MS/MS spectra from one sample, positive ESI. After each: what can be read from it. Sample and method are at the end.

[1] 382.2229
347.186	100	C20H27O5+ (loss of H2O + NH3)
365.197	54	C20H29O6+ (loss of NH3)
301.180	28	C19H25O3+ (loss of CH7NO3)
319.190	22	C19H27O4+ (loss of CH5NO2)
273.185	21	C18H25O2+
291.196	18	C18H27O3+ (loss of C2H5NO3)
329.175	12	C20H25O4+ (loss of 2 H2O + NH3)
283.170	10	C19H23O2+ (loss of CH9NO4)
147.117	10	C11H15+
81.070	9	C6H9+
139.075	8	C8H11O2+
107.086	8	C8H11+
217.122	7	C14H17O2+
93.070	7	C7H9+
255.175	7	C18H23O+
109.065	7	C7H9O+
125.060	7	C7H9O2+
121.101	6	C9H13+
195.138	6	C12H19O2+
89.060	6	C4H9O2+
95.086	6	C7H11+
133.101	5
119.086	5	C9H11+
105.070	5	C8H9+
139.112	5	C9H15O+
161.133	5	C12H17+
171.117	5	C13H15+
183.138	5	C11H19O2+
97.065	5	C6H9O+
333.170	4	C19H25O5+ (loss of CH7NO)
259.171	4	C17H23O2+
155.107	4	C9H15O2+
365.159	4
245.118	4
95.049	4	C6H7O+
135.117	4	C10H15+
Call: C20H32NO6+; most likely C20H28O6 as [M+NH4]+. No structure assigned. Retention 8.1 min.

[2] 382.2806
139.112	100	C9H15O+
183.138	96	C11H19O2+
89.060	68	C4H9O2+
333.228	62	C17H33O6+ (loss of CH7NO)
121.101	35	C9H13+
133.086	30
245.175	28
365.254	26	C18H37O7+ (loss of NH3)
195.123	24	C8H19O5+
201.149	21	C11H21O3+
81.070	19	C6H9+
171.138	17	C10H19O2+
93.070	14	C7H9+
97.065	10	C6H9O+
111.117	9	C8H15+
95.086	9	C7H11+
177.113	8	C8H17O4+
97.101	8	C7H13+
157.123	7	C9H17O2+
289.202	6	C15H29O5+ (loss of C3H11NO2)
107.070	4	C4H11O3+
79.055	4
83.049	4
151.097	4
99.044	4
351.238	2
87.044	2
215.165	2
Call: C18H40NO7+; most likely C18H36O7 as [M+NH4]+. No structure assigned. Likely class: Fatty Acyls. Retention 8.1 min.

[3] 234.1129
173.096	100	C12H13O+ (loss of CH3NO2)
234.113	86	C13H16NO3+ precursor
135.081	75	C9H11O+ (loss of C4H5NO2)
161.096	36	C11H13O+ (loss of C2H3NO2)
147.081	23	C10H11O+ (loss of C3H5NO2)
145.102	19	C11H13+ (loss of C2H3NO3)
100.039	18	C4H6NO2+
155.086	14	C12H11+ (loss of CH5NO3)
145.065	13	C10H9O+ (loss of C3H7NO2)
107.049	13	C7H7O+
117.070	9	C9H9+
91.054	6	C7H7+
133.065	5
105.070	5	C8H9+
143.086	5	C11H11+ (loss of C2H5NO3)
119.086	4	C9H11+
131.086	4	C10H11+
158.073	3
95.049	3	C6H7O+
133.102	3
130.078	3
131.050	3	C9H7O+
216.145	3
129.070	2	C10H9+
216.105	2
174.100	2
115.055	2	C9H7+
Call: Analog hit: Metaxalone | Cc1cc(C)cc(OCC2CNC(=O)O2)c1 | [M+H]+ | delta +12.0000 | +C. (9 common, 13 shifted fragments) Ion C13H16NO3+, neutral C13H15NO3. The link is tentative. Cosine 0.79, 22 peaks. Retention 8.2 min.

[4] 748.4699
229.144	100	C12H21O4+
89.060	19	C4H9O2+
133.086	12
125.096	8	C8H13O+
97.101	5	C7H13+
215.128	4
177.112	3
87.044	2
Call: C34H70NO16+; most likely C34H66O16 as [M+NH4]+. No structure assigned. Retention 8.1 min.
Chance of each structure for C34H66O16 [M+NH4]+: 0.09 COC(=O)CCCCCCCC(=O)OCCOCCOCCOCCOCCOCCOCCOCCOCCOCCOCCOCCO (in silico) | 0.03 O=C(O)CCCCCCCCC(=O)OCCOCCOCCOCCOCCOCCOCCOCCOCCOCCOCCOCCO (in silico) | 0.88 something else

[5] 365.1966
139.112	100	C9H15O+
183.138	97	C11H19O2+
89.060	83	C4H9O2+
121.101	51	C9H13+
81.070	30	C6H9+
133.086	29
93.070	28	C7H9+
201.149	17	C11H21O3+
95.086	17	C7H11+
97.065	17	C6H9O+
245.175	15	C13H25O4+
97.101	15	C7H13+
333.228	14
195.123	13	C8H19O5+
111.117	13	C8H15+
347.186	11	C20H27O5+ (loss of H2O)
79.055	10	C6H7+
171.138	9	C10H19O2+
365.194	9	C20H29O6+ precursor
83.049	8	C5H7O+
301.180	8	C19H25O3+ (loss of CH2O2 + H2O)
99.044	6	C5H7O2+
177.113	6	C8H17O4+
329.175	6	C20H25O4+ (loss of 2 H2O)
107.086	5	C8H11+
157.123	5	C9H17O2+
215.128	5	C11H19O4+
151.097	5	C6H15O4+
107.070	5	C4H11O3+
319.192	5	C19H27O4+ (loss of CH2O2)
119.086	5	C9H11+
109.065	4	C7H9O+
159.117	4	C12H15+
283.170	4	C19H23O2+ (loss of CH6O4)
133.101	4
135.081	4
Call: Ion formula C20H29O6+; adduct and structure open. Possibly an in-source product of scan 1. Retention 8.1 min.

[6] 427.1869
234.113	100	C13H16NO3+
173.096	23	C12H13O+
427.183	11	C23H27N2O6+ precursor
135.081	8	C9H11O+
161.096	8	C11H13O+
147.081	6	C10H11O+
100.039	4
145.101	3
Call: Ion formula C23H27N2O6+; adduct and structure open. Retention 8.1 min.

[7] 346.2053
176.074	100	C7H14NO2S+
194.085	67	C7H16NO3S+
346.205	48	C17H32NO4S+ precursor
298.202	39	C16H28NO4+ (loss of CH4S)
158.064	31	C7H12NOS+
110.060	30	C6H8NO+
328.195	20	C17H30NO3S+ (loss of H2O)
128.071	20	C6H10NO2+
159.048	8	C7H11O2S+
135.117	5	C10H15+
129.055	4	C6H9O3+
280.191	4	C16H26NO3+ (loss of CH6OS)
107.086	3
111.044	3
93.070	3
117.037	3
82.065	2
Call: Ion formula probably C17H32NO4S+. Retention 8.1 min.

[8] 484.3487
211.170	100	C13H23O2+
89.060	41	C4H9O2+
149.133	26	C11H17+
133.086	23
449.311	19	C23H45O8+ (loss of H2O + NH3)
167.143	19	C11H19O+
229.180	17	C13H25O3+
273.170	15
273.206	10
229.145	10	C12H21O4+
83.086	9	C6H11+
81.070	8	C6H9+
107.086	7	C8H11+
93.070	7	C7H9+
177.113	6	C8H17O4+
97.065	6	C6H9O+
95.086	6	C7H11+
121.102	5	C9H13+
317.233	5
361.260	5
467.324	5
185.154	5	C11H21O2+
111.081	4	C7H11O+
109.102	4	C8H13+
283.177	3
79.055	3
405.287	2
484.348	2	C23H50NO9+ precursor
87.044	2
99.044	2
123.117	2
227.164	2
125.097	2
97.102	2
Call: C23H50NO9+; most likely C23H46O9 as [M+NH4]+. No structure assigned. Retention 8.1 min.

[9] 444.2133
234.113	100	C13H16NO3+
427.187	31	C23H27N2O6+ (loss of NH3)
173.096	19	C12H13O+
426.302	9
161.096	7	C11H13O+
135.081	5	C9H11O+
147.081	4	C10H11O+
100.040	3
426.181	3
145.102	3
107.086	2
Call: Ion formula C23H30N3O6+; adduct and structure open. Likely class: Benzene and substituted derivatives. Retention 8.1 min.

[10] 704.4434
229.144	100	C12H21O4+
89.060	18	C4H9O2+
133.086	11
125.096	9	C8H13O+
97.101	6	C7H13+
215.128	5	C11H19O4+
177.112	3
107.086	2
Call: C32H66NO15+; most likely C32H62O15 as [M+NH4]+. No structure assigned. Retention 8.1 min.
Chance of each structure for C32H62O15 [M+NH4]+: 0.16 COC(=O)CCCCCCCC(=O)OCCOCCOCCOCCOCCOCCOCCOCCOCCOCCOCCO (in silico) | 0.84 something else

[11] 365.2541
139.112	100	C9H15O+
183.138	98	C11H19O2+
89.060	75	C4H9O2+
121.101	43	C9H13+
133.086	30
81.070	27	C6H9+
93.070	22	C7H9+
201.149	19	C11H21O3+
245.175	16	C13H25O4+
333.228	15	C17H33O6+ (loss of CH4O)
195.123	15	C8H19O5+
97.065	15	C6H9O+
95.086	14	C7H11+
97.101	13	C7H13+
111.117	12	C8H15+
265.082	11
146.982	11
171.138	10	C10H19O2+
79.055	8	C6H7+
247.071	8
83.049	7	C5H7O+
347.184	7
99.044	6	C5H7O2+
177.112	6	C8H17O4+
107.086	6	C8H11+
329.173	6
301.179	5
107.071	5	C4H11O3+
157.122	5	C9H17O2+
151.097	4
119.086	4
87.044	4
157.102	3
145.101	3
109.065	3
215.127	3
Call: C18H37O7+; most likely C18H36O7 as [M+H]+. No structure assigned. Retention 8.2 min.

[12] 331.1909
331.190	100	C20H27O4+ precursor
203.107	63	C13H15O2+
313.180	26	C20H25O3+ (loss of H2O)
285.185	15	C19H25O2+ (loss of CH2O2)
267.174	9	C19H23O+ (loss of CH2O2 + H2O)
271.169	9
157.102	9	C12H13+
171.117	8	C13H15+
295.169	8	C20H23O2+ (loss of 2 H2O)
159.117	8	C12H15+
313.143	8
95.086	7	C7H11+
159.081	7	C11H11O+
215.107	7	C14H15O2+
133.101	7
119.086	7	C9H11+
145.101	7	C11H13+
227.143	7	C16H19O+
105.070	7	C8H9+
109.101	7	C8H13+
271.133	7	C17H19O3+ (loss of C3H8O)
229.123	6	C15H17O2+
109.065	6	C7H9O+
285.149	6	C18H21O3+ (loss of C2H6O)
107.086	6	C8H11+
171.080	6	C12H11O+
81.070	6	C6H9+
143.086	6	C11H11+
131.086	6	C10H11+
135.081	6	C9H11O+
197.133	6	C15H17+
121.101	6	C9H13+
169.101	6	C13H13+
183.118	6	C14H15+
225.128	6	C16H17O+
185.133	5	C14H17+
Call: Ion formula C20H27O4+; adduct and structure open. Retention 8.1 min.

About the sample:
Source given for the study: environmental samples
Acquired on: Q Exactive
Material: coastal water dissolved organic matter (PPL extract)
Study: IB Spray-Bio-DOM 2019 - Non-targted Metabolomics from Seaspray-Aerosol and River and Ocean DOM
